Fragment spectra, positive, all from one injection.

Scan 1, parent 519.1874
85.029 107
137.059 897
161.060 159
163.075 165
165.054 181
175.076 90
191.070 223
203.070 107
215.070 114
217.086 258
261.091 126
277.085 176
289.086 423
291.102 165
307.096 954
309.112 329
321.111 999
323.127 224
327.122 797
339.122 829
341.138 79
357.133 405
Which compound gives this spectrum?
The ion is C26H31O11+. tR 5.1 min.

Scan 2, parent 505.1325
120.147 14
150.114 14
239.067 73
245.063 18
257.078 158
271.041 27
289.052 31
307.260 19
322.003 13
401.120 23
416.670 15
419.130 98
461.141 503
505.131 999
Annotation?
C22H26NaO12+; most likely C22H26O12 as [M+Na]+. No structure assigned. tR 5.1 min.

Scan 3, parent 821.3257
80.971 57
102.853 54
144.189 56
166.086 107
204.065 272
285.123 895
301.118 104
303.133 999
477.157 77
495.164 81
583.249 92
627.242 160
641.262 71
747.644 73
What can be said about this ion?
C41H49N4O14+; most likely C41H48N4O14 as [M+H]+. No structure assigned. Class: Tetrapyrroles and derivatives. tR 5.1 min.
Candidates, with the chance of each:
0.10 COC(=O)C1C(=O)c2c([nH]c(Cc3[nH]c(C=O)c(C)c3CCOC3OC(CO)C(O)C(O)C3O)c2C)C1c1[nH]c(C=C2NC(=O)C(C3CO3)=C2C)c(C)c1CCC(=O)O as [M+H]+ (in silico)
0.04 Ep-PxB-2, COC(=O)C1C(=O)c2c([nH]c(Cc3[nH]c(C=O)c(C)c3CCOC3OC(CO)C(O)C(O)C3O)c2C)C1c1[nH]c(C=C2NC(=O)C(C(O)CO)=C2C)c(C)c1CCC(=O)O as [M+H-H2O]+
0.03 COC(=O)C1C(=O)c2c([nH]c(Cc3[nH]c(C=O)c(C)c3CCOC3OC(CO)C=C(O)C3O)c2C)C1c1[nH]c(C=C2NC(=O)C(C(O)CO)=C2C)c(C)c1CCC(=O)O as [M+H]+ (in silico)
0.83 not listed

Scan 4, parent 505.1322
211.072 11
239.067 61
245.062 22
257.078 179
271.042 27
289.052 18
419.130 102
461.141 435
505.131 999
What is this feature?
C22H26NaO12+; most likely C22H26O12 as [M+Na]+. No structure assigned. tR 5.1 min.

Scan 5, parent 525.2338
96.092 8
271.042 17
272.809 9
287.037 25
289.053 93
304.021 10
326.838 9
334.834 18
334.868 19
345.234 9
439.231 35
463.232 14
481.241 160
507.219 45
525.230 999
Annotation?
C24H38NaO11+; most likely C24H38O11 as [M+Na]+. No structure assigned. tR 5.2 min.

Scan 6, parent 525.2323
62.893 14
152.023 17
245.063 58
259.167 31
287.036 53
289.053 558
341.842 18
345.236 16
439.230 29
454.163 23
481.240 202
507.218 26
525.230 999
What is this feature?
C24H38NaO11+; most likely C24H38O11 as [M+Na]+. No structure assigned. tR 5.2 min.

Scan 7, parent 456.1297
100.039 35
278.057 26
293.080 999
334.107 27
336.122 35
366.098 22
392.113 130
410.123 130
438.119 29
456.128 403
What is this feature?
Fragments: 410.123 C22H20NO7+, 392.113 C22H18NO6+, 293.080 C18H13O4+. Precursor ion composition C23H22NO9+; no structure assigned. tR 5.3 min.

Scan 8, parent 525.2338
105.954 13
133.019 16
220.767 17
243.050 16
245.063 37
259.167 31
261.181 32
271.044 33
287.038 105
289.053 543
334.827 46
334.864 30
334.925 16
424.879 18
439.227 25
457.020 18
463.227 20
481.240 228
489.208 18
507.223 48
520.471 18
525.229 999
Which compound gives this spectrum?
Fragment formulas: 507.223 C24H36NaO10+, 481.240 C23H38NaO9+, 289.053 C9H14NaO9+, 287.038 C9H12NaO9+. C24H38NaO11+; most likely C24H38O11 as [M+Na]+. No structure assigned. tR 5.3 min.

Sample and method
Organism or sample type: Hemerocallis
Mass spectrometer: Orbitrap Fusion
Material: leaf
Setting: botanical garden, adult live plants
Data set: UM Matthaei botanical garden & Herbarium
